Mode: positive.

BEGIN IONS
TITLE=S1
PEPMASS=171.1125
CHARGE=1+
57.058 55
78.057 37
78.061 91
78.070 51
78.078 70
78.082 49
78.090 57
78.100 27
84.081 53 C5H10N+ (loss of C3H5NO2)
108.081 45 C7H10N+ (loss of CH5NO2)
121.966 94
121.983 61
121.995 102
122.006 43
122.016 33
122.040 34
125.108 683 C7H13N2+ (loss of CH2O2)
171.113 999 C8H15N2O2+ (precursor)
END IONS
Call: The ion is C8H15N2O2+. Class: Carboxylic acids and derivatives. Elutes at 480 s.

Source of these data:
Species: Mus musculus
Instrument: Thermo Q Exactive HF hybrid Orbitrap
Sample metadata: material: cultured cells; treatment: DON (6-diazo-5-oxo-L-norleucine); chromatography: HILIC; SeQuant ZIC- pHILIC (150 x 2.1mm, 5um)
Dataset: Targeting Pancreatic Cancer Metabolic Dependencies through Glutamine Antagonism.
Accession: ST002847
